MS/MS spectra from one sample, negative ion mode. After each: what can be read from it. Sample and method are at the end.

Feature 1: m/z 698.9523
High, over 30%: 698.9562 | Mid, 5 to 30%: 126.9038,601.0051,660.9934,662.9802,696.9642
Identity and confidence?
No confident match or formula. Retention 7.1 min.

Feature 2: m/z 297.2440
High, over 30%: 279.2328 [C18H31O2-],297.2436 [precursor] | Mid, 5 to 30%: 155.1070 [C9H15O2-],171.1041,280.2356 | Low, up to 5%: 141.1287 [C9H17O-],157.0867 [C8H13O3-],261.2253,295.2282
What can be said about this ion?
The ion is C18H33O3-. Likely class: Fatty Acyls. Retention 7.1 min.

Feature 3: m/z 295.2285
High, over 30%: 295.2277 [precursor] | Mid, 5 to 30%: 139.1135 [C9H15O-],171.1027 [C9H15O3-],195.1393 [C12H19O2-],251.2385 [C17H31O-],277.2169 [C18H29O2-],278.2193 | Low, up to 5%: 125.0960,141.1292 [C9H17O-],155.1431,177.1653 [C13H21-],185.1190 [C10H17O3-],196.1405
Best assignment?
The ion is C18H31O3-. Likely class: Fatty Acyls. Retention 7.2 min.

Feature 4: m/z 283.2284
High, over 30%: 265.2174 [C17H29O2-],283.2283 [precursor] | Mid, 5 to 30%: 141.0929 [C8H13O2-],157.0862 [C8H13O3-],266.2233 | Low, up to 5%: 113.0972 [C7H13O-],123.0819 [C8H11O-],125.0971 [C8H13O-],141.1297,142.0960,237.2188,247.2052,266.2018,281.2155
What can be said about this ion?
The ion is C17H31O3-. Likely class: Fatty Acyls. Retention 7.3 min.

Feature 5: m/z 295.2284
High, over 30%: 295.2284 [precursor] | Mid, 5 to 30%: 171.1027 [C9H15O3-],277.2182 [C18H29O2-] | Low, up to 5%: 125.0966 [C8H13O-],151.1148,183.1019 [C10H15O3-],251.2388 [C17H31O-],278.2201
What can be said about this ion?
The ion is C18H31O3-. Likely class: Fatty Acyls. Retention 7.3 min.

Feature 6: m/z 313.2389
High, over 30%: 255.2338 [C16H31O2-] | Mid, 5 to 30%: 172.9410,256.2376,313.2414 [precursor]
What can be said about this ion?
The ion is C18H33O4-. Retention 7.5 min.

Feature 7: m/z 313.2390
High, over 30%: 255.2339 [C16H31O2-] | Mid, 5 to 30%: 256.2332,256.2407,313.2375 [precursor]
Identity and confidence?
The ion is C18H33O4-. Retention 7.5 min.

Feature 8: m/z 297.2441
High, over 30%: 297.2443 [precursor] | Mid, 5 to 30%: 279.2338 [C18H31O2-] | Low, up to 5%: 127.1123 [C8H15O-],141.1288 [C9H17O-],155.1077 [C9H15O2-],156.1097,171.1032 [C9H15O3-],199.1318,251.2409,253.2496,253.2563,261.2223 [C18H29O-],280.2365,295.2292
What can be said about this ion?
The ion is C18H33O3-. Likely class: Fatty Acyls. Retention 7.6 min.

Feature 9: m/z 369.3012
High, over 30%: 307.3004 [C21H39O-],351.2908 [C22H39O3-],369.3022 [precursor] | Mid, 5 to 30%: 308.3058,352.2946 | Low, up to 5%: 325.3104
Identity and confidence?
Likely formula C22H42O4 ([M-H]-, ion C22H41O4-). Likely class: Fatty Acyls. Retention 7.6 min.
Structure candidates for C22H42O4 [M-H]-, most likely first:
- Docosanedioate, O=C(O)CCCCCCCCCCCCCCCCCCCCC(=O)O: 43%
- 3,3,16,16-tetramethyloctadecanedioic acid, CC(C)(CCCCCCCCCCCCC(C)(C)CC(=O)O)CC(=O)O: 4%
- 3,12-dibutyltetradecanedioic acid, CCCCC(CCCCCCCCC(CCCC)CC(=O)O)CC(=O)O: 4%
- not listed: 49%

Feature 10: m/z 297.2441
High, over 30%: 297.2445 [precursor] | Mid, 5 to 30%: 171.1027 [C9H15O3-],279.2330 [C18H31O2-] | Low, up to 5%: 127.1128 [C8H15O-],141.1285 [C9H17O-],155.1082 [C9H15O2-],183.1392 [C11H19O2-],185.1186 [C10H17O3-],251.2371,253.2535,261.2233 [C18H29O-],267.0211,280.2389,295.2278
What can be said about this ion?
The ion is C18H33O3-. Likely class: Fatty Acyls. Retention 7.6 min.

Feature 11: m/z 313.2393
High, over 30%: 139.1125 [C9H15O-],183.1020 [C10H15O3-] | Mid, 5 to 30%: 255.2374,256.2357
Annotation?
The ion is C18H33O4-. Likely class: Fatty Acyls. Retention 7.6 min.

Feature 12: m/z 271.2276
High, over 30%: 225.2226 [C15H29O-],271.2296 [precursor] | Mid, 5 to 30%: 223.2081,226.2268
Which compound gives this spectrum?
The ion is C16H31O3-. Likely class: Fatty Acyls. Retention 7.7 min.

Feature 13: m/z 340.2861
High, over 30%: 296.2971 [C19H38NO-],340.2853 [precursor] | Mid, 5 to 30%: 183.0097,184.0093,268.2665,297.3001
What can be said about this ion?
The ion is C20H38NO3-. Retention 7.7 min.

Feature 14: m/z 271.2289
High, over 30%: 225.2223 [C15H29O-],226.2247 | Mid, 5 to 30%: 223.2072 [C15H27O-],224.2111,271.2281 [precursor]
What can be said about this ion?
The ion is C16H31O3-. Likely class: Fatty Acyls. Retention 7.7 min.

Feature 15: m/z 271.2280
High, over 30%: 225.2228 [C15H29O-] | Mid, 5 to 30%: 197.1939,226.2272,271.2282 [precursor]
Which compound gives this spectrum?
The ion is C16H31O3-. Likely class: Fatty Acyls. Retention 7.8 min.

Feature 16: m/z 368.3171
High, over 30%: 130.0870 [C6H12NO2-],351.2900 [C22H39O3-],368.3154 [precursor] | Mid, 5 to 30%: 126.9043,179.1045,221.0862,295.2264,307.1919,307.3017 [C21H39O-],307.3219,324.3188,324.3287 [C21H42NO-]
What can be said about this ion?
The ion is C22H42NO3-. Retention 7.8 min.
Structure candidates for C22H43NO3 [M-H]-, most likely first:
- Leu-C16:0, CCCCCCCCCCCCCCCC(=O)NC(CC(C)C)C(=O)O: 23%
- N-Palmitoyl isoleucine, CCCCCCCCCCCCCCCC(=O)NC(C(=O)O)C(C)CC: 20%
- 6-(hexadecanoylamino)hexanoic acid, CCCCCCCCCCCCCCCC(=O)NCCCCCC(=O)O: 7%
- not listed: 50%

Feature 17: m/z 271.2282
High, over 30%: 225.2228 [C15H29O-],271.2268 [precursor] | Mid, 5 to 30%: 226.2273,253.2140
Annotation?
The ion is C16H31O3-. Likely class: Fatty Acyls. Retention 7.8 min.

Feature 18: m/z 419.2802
High, over 30%: 121.0300 [C7H5O2-] | Mid, 5 to 30%: 102.0539,126.9052,297.2438 [C18H33O3-],359.3037
Which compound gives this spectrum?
The ion is C25H39O5-. Retention 7.9 min.
Structure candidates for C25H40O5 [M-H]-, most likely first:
- 10-benzoyloxy-9-hydroxyoctadecanoic acid, CCCCCCCCC(OC(=O)c1ccccc1)C(O)CCCCCCCC(=O)O: 9%
- 13-benzoyloxy-12-hydroxyoctadecanoic acid, CCCCCC(OC(=O)c1ccccc1)C(O)CCCCCCCCCCC(=O)O: 7%
- 9-benzoyloxy-10-hydroxyoctadecanoic acid, CCCCCCCCC(O)C(CCCCCCCC(=O)O)OC(=O)c1ccccc1: 4%
- not listed: 80%

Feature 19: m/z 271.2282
High, over 30%: 225.2231 [C15H29O-],271.2264 [precursor] | Mid, 5 to 30%: 226.2260,253.2186
Best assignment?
The ion is C16H31O3-. Likely class: Fatty Acyls. Retention 7.9 min.

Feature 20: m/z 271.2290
High, over 30%: 225.2231 [C15H29O-],271.2298 [precursor] | Mid, 5 to 30%: 223.2072 [C15H27O-],226.2260
Which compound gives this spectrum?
The ion is C16H31O3-. Likely class: Fatty Acyls. Retention 7.9 min.

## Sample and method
Organism: Asparagopsis taxiformis
Acquired on: Bruker timsTOF
Preparation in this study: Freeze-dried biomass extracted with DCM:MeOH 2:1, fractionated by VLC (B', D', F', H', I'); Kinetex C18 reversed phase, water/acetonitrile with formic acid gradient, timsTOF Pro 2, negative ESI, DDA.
Sampling year: 2022
Time: Spring
Material: gametophyte thalli
Run details: site: Shikmona
Data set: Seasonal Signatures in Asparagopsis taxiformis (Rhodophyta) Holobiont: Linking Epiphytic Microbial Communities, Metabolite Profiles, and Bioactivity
